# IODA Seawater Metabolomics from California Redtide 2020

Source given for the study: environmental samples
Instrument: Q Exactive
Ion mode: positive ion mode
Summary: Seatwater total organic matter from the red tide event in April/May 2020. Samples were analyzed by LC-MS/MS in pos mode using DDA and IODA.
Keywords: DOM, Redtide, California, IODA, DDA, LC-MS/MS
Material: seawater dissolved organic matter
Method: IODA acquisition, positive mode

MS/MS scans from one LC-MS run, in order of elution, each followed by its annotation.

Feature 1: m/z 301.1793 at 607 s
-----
79.0549(27%) (C6H7+)
81.0706(18%) (C6H9+)
91.0547(22%) (C7H7+)
93.0704(31%) (C7H9+)
105.0703(24%) (C8H9+)
107.0495(18%) (C7H7O+)
117.0701(29%) (C9H9+)
119.0858(18%) (C9H11+)
121.0651(27%) (C8H9O+)
129.0700(15%) (C10H9+)
131.0857(27%)
143.0858(18%) (C11H11+)
145.1012(32%)
157.1011(13%) (C12H13+)
161.0960(13%) (C11H13O+)
173.0962(100%) (C12H13O+)
269.1535(18%) (C18H21O2+ (loss of CH4O))
301.1793(23%) (C19H25O3+ precursor)
-----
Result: The ion is C19H25O3+. Estimated probability 1.00.

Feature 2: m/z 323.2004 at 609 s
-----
79.0550(48%) (C6H7+)
81.0705(66%) (C6H9+)
91.0547(67%) (C7H7+)
93.0704(66%) (C7H9+)
95.0860(58%) (C7H11+)
105.0702(67%) (C8H9+)
107.0859(45%) (C8H11+)
117.0701(52%) (C9H9+)
119.0857(61%) (C9H11+)
129.0701(58%) (C10H9+)
131.0857(64%)
133.1012(37%)
143.0857(50%) (C11H11+)
145.1013(55%)
147.1169(39%) (C11H15+)
157.1011(56%) (C12H13+)
213.1272(44%) (C15H17O+)
323.2019(100%) (C22H27O2+ precursor)
-----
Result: The ion is C22H27O2+. Estimated probability 0.99.

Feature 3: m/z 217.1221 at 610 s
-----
81.0704(12%) (C6H9+)
95.0496(53%) (C6H7O+)
107.0495(13%) (C7H7O+)
119.0856(15%) (C9H11+ (loss of C5H6O2))
131.0857(16%)
135.0441(19%) (C8H7O2+ (loss of C6H10))
135.0804(14%) (C9H11O+ (loss of C5H6O))
143.0856(21%) (C11H11+ (loss of C3H6O2))
147.0804(13%) (C10H11O+ (loss of C4H6O))
156.0934(30%) (C12H12+•)
157.1010(18%) (C12H13+ (loss of C2H4O2))
159.0804(21%) (C11H11O+ (loss of C3H6O))
171.1167(69%) (C13H15+ (loss of CH2O2))
175.1116(16%) (C12H15O+ (loss of C2H2O))
189.1272(13%) (C13H17O+ (loss of CO))
199.1116(24%) (C14H15O+ (loss of H2O))
202.0986(29%) (C13H14O2+•)
217.1224(100%) (C14H17O2+ precursor)
-----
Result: The ion is C14H17O2+. Estimated probability 1.00.

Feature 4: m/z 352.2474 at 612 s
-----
81.0704(8%) (C6H9+)
83.0498(12%) (C5H7O+)
83.0861(9%) (C6H11+)
85.1017(25%) (C6H13+)
89.0602(100%)
93.0703(10%) (C7H9+)
95.0860(11%) (C7H11+)
107.0707(9%) (C4H11O3+)
107.0859(8%) (C8H11+)
109.1015(9%) (C8H13+)
133.0860(60%)
135.0805(7%) (C9H11O+)
151.0755(8%) (C9H11O2+)
151.0964(10%) (C6H15O4+)
177.1120(11%)
177.1274(14%) (C12H17O+)
195.1227(94%)
335.2789(33%)
-----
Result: Likely formula C20H30O4 ([M+NH4]+, ion C20H34NO4+). Estimated probability 0.93.

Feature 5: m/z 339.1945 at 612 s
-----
79.0548(40%) (C6H7+)
81.0705(42%) (C6H9+)
91.0547(52%) (C7H7+)
93.0704(49%) (C7H9+)
95.0860(52%) (C7H11+)
105.0703(61%) (C8H9+)
107.0859(29%) (C8H11+)
109.0652(34%) (C7H9O+)
117.0702(38%) (C9H9+)
119.0857(42%) (C9H11+)
129.0699(33%) (C10H9+)
131.0856(46%)
143.0855(32%) (C11H11+)
145.1012(39%)
147.1170(32%)
159.1166(32%) (C12H15+)
321.1839(30%)
339.1944(100%) (C22H27O3+ precursor)
-----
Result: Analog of Gestoden (C#CC1(O)C=CC2C3CC=C4CC(=O)CCC4C3CCC21CC); mass difference +27.9949, +CO. Formula C22H26O3, [M+H]+. The scaffold is a hypothesis.

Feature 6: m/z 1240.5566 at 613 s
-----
87.0446(9%) (C4H7O2+)
155.0702(100%) (C8H11O3+)
241.1072(11%) (C12H17O5+)
259.1178(11%) (C12H19O6+)
345.1553(11%) (C16H25O8+)
350.9912(5%)
491.7488(4%)
529.6113(4%)
576.1448(4%)
690.4084(4%)
1143.9769(5%)
-----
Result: Likely formula C56H86O29 ([M+NH4]+, ion C56H90NO29+). Estimated probability 0.93.
Candidates for C56H86O29 [M+NH4]+, with the chance of each: 21% CC(O)CC(=O)OC(C)CC(=O)OC(C)CC(=O)OC(C)CC(=O)OC(C)CC(=O)OC(C)CC(=O)OC(C)CC(=O)OC(C)CC(=O)OC(C)CC(=O)OC(C)CC(=O)OC(C)CC(=O)OC(C)CC(=O)OC(C)CC(=O)OC(C)CC(=O)O (in silico); 79% not listed

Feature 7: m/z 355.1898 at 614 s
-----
79.0549(22%) (C6H7+)
81.0705(22%) (C6H9+)
91.0546(31%) (C7H7+)
93.0703(30%) (C7H9+)
95.0860(19%) (C7H11+)
105.0703(24%) (C8H9+)
107.0495(39%) (C7H7O+)
107.0859(21%) (C8H11+)
109.0651(55%) (C7H9O+)
117.0700(18%) (C9H9+)
119.0858(21%) (C9H11+)
129.0700(18%) (C10H9+)
131.0856(26%)
135.0806(30%) (C9H11O+)
145.1013(18%)
147.0804(20%) (C10H11O+)
149.0597(100%) (C9H9O2+)
355.1894(36%) (C22H27O4+ precursor)
-----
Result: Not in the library, but it fragments like Gestodene (C#CC1(O)C=CC2C3CCC4=CC(=O)CCC4C3CCC21CC) offset by +43.9898 = +CO2. Ion C22H27O4+, neutral C22H26O4. The scaffold is a hypothesis.

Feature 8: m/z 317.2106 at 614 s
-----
79.0548(6%) (C6H7+)
81.0705(9%) (C6H9+)
91.0547(7%) (C7H7+)
93.0704(8%) (C7H9+)
105.0702(8%) (C8H9+)
107.0859(7%) (C8H11+)
109.0651(7%) (C7H9O+)
119.0856(6%) (C9H11+)
121.1014(7%) (C9H13+)
131.0856(6%)
135.0441(14%) (C8H7O2+)
145.1011(7%)
149.0961(6%) (C10H13O+)
177.0910(8%) (C11H13O2+)
215.1429(8%) (C15H19O+)
257.1534(100%) (C17H21O2+ (loss of C3H8O))
299.1999(8%) (C20H27O2+ (loss of H2O))
317.2107(20%) (C20H29O3+ precursor)
-----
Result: The ion is C20H29O3+. Estimated probability 1.00.

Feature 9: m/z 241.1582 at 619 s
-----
93.0705(5%) (C7H9+)
95.0860(5%) (C7H11+)
105.0703(5%) (C8H9+)
107.0858(5%) (C8H11+)
119.0857(6%) (C9H11+)
121.1013(7%) (C9H13+)
143.0856(5%) (C11H11+ (loss of C6H10O))
145.1010(4%)
157.1010(19%) (C12H13+ (loss of C5H8O))
163.0868(5%)
171.1169(7%) (C13H15+ (loss of C4H6O))
183.1167(12%) (C14H15+ (loss of C3H6O))
185.0960(19%) (C13H13O+ (loss of C4H8))
199.1121(4%) (C14H15O+ (loss of C3H6))
213.1635(9%) (C16H21+ (loss of CO))
223.1082(12%)
223.1486(7%) (C17H19+ (loss of H2O))
241.1584(100%) (C17H21O+ precursor)
-----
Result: The ion is C17H21O+. Estimated probability 1.00.

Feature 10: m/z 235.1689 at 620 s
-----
81.0704(4%) (C6H9+)
91.0547(3%) (C7H7+)
93.0703(4%) (C7H9+)
95.0860(4%) (C7H11+)
105.0702(4%) (C8H9+)
107.0859(4%) (C8H11+)
109.1015(3%) (C8H13+)
119.0860(3%) (C9H11+)
121.1014(3%) (C9H13+)
123.1170(13%) (C9H15+)
133.1012(3%)
147.1170(3%) (C11H15+ (loss of C4H8O2))
149.0962(3%) (C10H13O+ (loss of C5H10O))
149.1324(3%) (C11H17+ (loss of C4H6O2))
179.1065(25%) (C11H15O2+ (loss of C4H8))
189.1637(3%) (C14H21+ (loss of CH2O2))
217.1585(3%) (C15H21O+ (loss of H2O))
235.1690(100%) (C15H23O2+ precursor)
-----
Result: The ion is C15H23O2+. Estimated probability 1.00.

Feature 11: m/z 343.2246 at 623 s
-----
79.0548(11%) (C6H7+)
81.0705(14%) (C6H9+)
91.0547(14%) (C7H7+)
93.0704(13%) (C7H9+)
95.0860(10%) (C7H11+)
105.0338(68%) (C7H5O+)
105.0702(12%) (C8H9+)
107.0860(9%) (C8H11+)
109.0651(12%) (C7H9O+)
117.0701(10%) (C9H9+)
119.0857(10%) (C9H11+)
129.0700(9%) (C10H9+)
131.0856(12%)
133.1012(9%)
145.1013(8%)
163.0753(85%) (C10H11O2+)
325.2161(10%)
343.2245(100%) (C20H32NaO3+ precursor)
-----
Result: Ion C20H32NaO3+; neutral C20H32O3, RDBE 5; structure open.

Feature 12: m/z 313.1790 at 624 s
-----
79.0548(36%) (C6H7+)
81.0705(100%) (C6H9+)
91.0547(36%) (C7H7+)
93.0703(32%) (C7H9+)
95.0859(49%) (C7H11+)
105.0701(31%) (C8H9+)
109.1014(55%) (C8H13+)
113.0236(32%) (C5H5O3+)
119.0857(40%) (C9H11+)
131.0855(36%)
133.1013(41%)
137.0961(62%) (C9H13O+)
159.0805(45%) (C11H11O+)
175.0754(39%) (C11H11O2+)
177.0911(36%) (C11H13O2+)
185.1325(38%) (C14H17+)
295.1693(31%) (C20H23O2+ (loss of H2O))
313.1791(67%) (C20H25O3+ precursor)
-----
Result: The ion is C20H25O3+. Estimated probability 0.99.

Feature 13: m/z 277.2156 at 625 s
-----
81.0705(10%) (C6H9+)
93.0704(12%) (C7H9+)
95.0860(11%) (C7H11+)
107.0858(11%) (C8H11+)
109.1015(9%) (C8H13+)
121.1014(11%) (C9H13+)
133.1013(7%)
137.0596(10%) (C8H9O2+)
161.0960(100%) (C11H13O+)
163.0752(7%) (C10H11O2+)
165.0546(27%)
175.1117(28%) (C12H15O+)
179.1065(21%) (C11H15O2+ (loss of C7H14))
203.1066(62%)
219.1378(8%) (C14H19O2+ (loss of C4H10))
221.1171(57%)
235.1691(27%) (C15H23O2+ (loss of C3H6))
277.2157(20%) (C18H29O2+ precursor)
-----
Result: The ion is C18H29O2+. Estimated probability 1.00.

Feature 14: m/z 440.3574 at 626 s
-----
81.0705(7%) (C6H9+)
85.1017(11%) (C6H13+)
89.0603(100%) (C4H9O2+)
91.0548(8%) (C7H7+)
93.0704(8%) (C7H9+)
95.0861(7%) (C7H11+)
105.0701(6%) (C8H9+)
107.0861(6%) (C8H11+)
109.1014(8%) (C8H13+)
121.1015(6%) (C9H13+)
131.0859(6%)
133.0654(5%) (C9H9O+)
133.0861(59%)
135.0803(6%) (C9H11O+)
149.0962(6%) (C10H13O+)
177.1124(17%) (C8H17O4+)
283.1752(40%) (C12H27O7+)
423.3319(9%) (C22H47O7+ (loss of NH3))
-----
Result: Likely formula C22H46O7 ([M+NH4]+, ion C22H50NO7+). Class: Organooxygen compounds. Estimated probability 0.96.
Candidates for C22H46O7 [M+NH4]+, with the chance of each: 44% CCCCCCCCCCOCCOCCOCCOCCOCCOCCO; 5% CC(C)CCCCCCCOCCOCCOCCOCCOCCOCCO; 51% not listed

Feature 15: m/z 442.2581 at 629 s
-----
91.0547(47%) (C7H7+)
117.0701(17%) (C9H9+)
120.0810(29%) (C8H10N+)
129.0699(16%) (C10H9+)
131.0856(16%)
135.0805(74%) (C9H11O+)
141.0698(16%) (C11H9+)
147.0804(38%) (C10H11O+)
161.0960(33%) (C11H13O+)
169.1011(36%) (C13H13+)
175.1117(14%) (C12H15O+)
178.0863(20%) (C10H12NO2+)
181.1011(21%) (C14H13+)
199.1118(13%) (C14H15O+)
291.1740(22%) (C21H23O+)
308.2007(17%) (C21H26NO+)
366.2062(31%) (C23H28NO3+ (loss of C3H8O2))
384.2167(100%) (C23H30NO4+ (loss of C3H6O))
-----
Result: Tentative composition C26H36NO5+. Estimated probability 0.82.

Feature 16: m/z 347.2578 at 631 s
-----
81.0705(9%) (C6H9+)
91.0547(7%) (C7H7+)
93.0705(8%) (C7H9+)
95.0860(10%) (C7H11+)
105.0704(8%) (C8H9+)
107.0857(8%) (C8H11+)
109.0651(9%)
119.0859(9%) (C9H11+)
121.1012(7%) (C9H13+)
133.1011(7%)
135.0804(11%) (C9H11O+)
145.1011(7%)
149.0961(45%) (C10H13O+)
151.1116(7%) (C10H15O+)
163.1117(34%) (C11H15O+)
177.1272(7%) (C12H17O+)
329.2470(8%)
347.2578(100%) (C22H35O3+ precursor)
-----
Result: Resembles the [M+H]+ spectrum of 7-ethenyl-1,4a,7-trimethyl-6-oxo-2,3,4,8,8a,9,10,10a-octahydrophenanthrene-1-carboxylic acid (C=CC1(C)CC2CCC3C(C)(C(=O)O)CCCC3(C)C2=CC1=O, m/z 317.2111); the precursor differs by +C2H6. So [M+H]+ of C22H34O3. Treat the relationship as a lead only.

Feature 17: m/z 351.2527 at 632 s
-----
81.0705(47%) (C6H9+)
91.0547(27%) (C7H7+)
93.0704(38%) (C7H9+)
95.0860(35%) (C7H11+)
105.0702(27%) (C8H9+)
107.0858(42%) (C8H11+)
109.1014(43%) (C8H13+)
119.0856(28%) (C9H11+)
121.1013(48%) (C9H13+)
123.0806(44%) (C8H11O+)
133.1012(53%)
149.0961(52%) (C10H13O+)
151.1117(84%) (C10H15O+)
171.1166(28%) (C13H15+)
187.1331(26%) (C10H19O3+)
255.1743(26%) (C18H23O+ (loss of C3H12O3))
319.2265(100%) (C20H31O3+ (loss of CH4O))
351.2521(41%) (C21H35O4+ precursor)
-----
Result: Likely formula C21H34O4 ([M+H]+, ion C21H35O4+). Estimated probability 0.77.

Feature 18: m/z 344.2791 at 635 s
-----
76.0399(100%) (C2H6NO2+)
79.0548(5%) (C6H7+)
81.0705(15%) (C6H9+)
83.0861(12%) (C6H11+)
93.0703(7%) (C7H9+)
95.0860(15%) (C7H11+)
97.0653(5%) (C6H9O+)
97.1016(15%) (C7H13+)
107.0858(8%) (C8H11+)
109.1014(8%) (C8H13+)
111.1172(6%) (C8H15+)
121.1014(18%) (C9H13+)
123.1170(4%) (C9H15+)
135.1169(15%) (C10H15+)
149.1325(7%) (C11H17+)
233.2263(10%) (C17H29+)
251.2370(7%) (C17H31O+ (loss of C2H7NO3))
326.2687(31%) (C19H36NO3+ (loss of H2O))
-----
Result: The ion is C19H38NO4+. Class: Carboxylic acids and derivatives. Estimated probability 1.00.

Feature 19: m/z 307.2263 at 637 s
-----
81.0704(15%) (C6H9+)
93.0704(11%) (C7H9+)
95.0860(18%) (C7H11+)
107.0859(20%) (C8H11+)
109.0652(11%) (C7H9O+)
109.1014(15%) (C8H13+)
121.1013(12%) (C9H13+)
133.1012(12%)
135.1170(13%) (C10H15+)
137.0959(11%) (C9H13O+)
147.1166(12%) (C11H15+)
149.0961(11%) (C10H13O+)
151.1117(13%) (C10H15O+)
163.1117(17%) (C11H15O+)
247.2056(28%) (C17H27O+ (loss of C2H4O2))
275.2005(100%) (C18H27O2+ (loss of CH4O))
289.2164(10%) (C19H29O2+ (loss of H2O))
307.2288(32%) (C19H31O3+ precursor)
-----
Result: Likely formula C19H30O3 ([M+H]+, ion C19H31O3+). Estimated probability 0.90.

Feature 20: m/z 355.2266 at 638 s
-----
79.0548(30%) (C6H7+)
81.0705(29%) (C6H9+)
91.0543(48%) (C7H7+)
93.0705(42%) (C7H9+)
95.0860(27%) (C7H11+)
105.0703(63%) (C8H9+)
107.0859(26%) (C8H11+)
117.0700(27%) (C9H9+)
119.0858(53%) (C9H11+)
129.0700(45%) (C10H9+)
131.0857(47%)
133.1013(90%)
143.0856(23%) (C11H11+)
145.1012(32%)
147.1168(68%) (C11H15+)
157.1012(45%) (C12H13+)
161.0961(30%) (C11H13O+)
175.1117(100%) (C12H15O+)
-----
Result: The ion is C23H31O3+. Estimated probability 1.00.
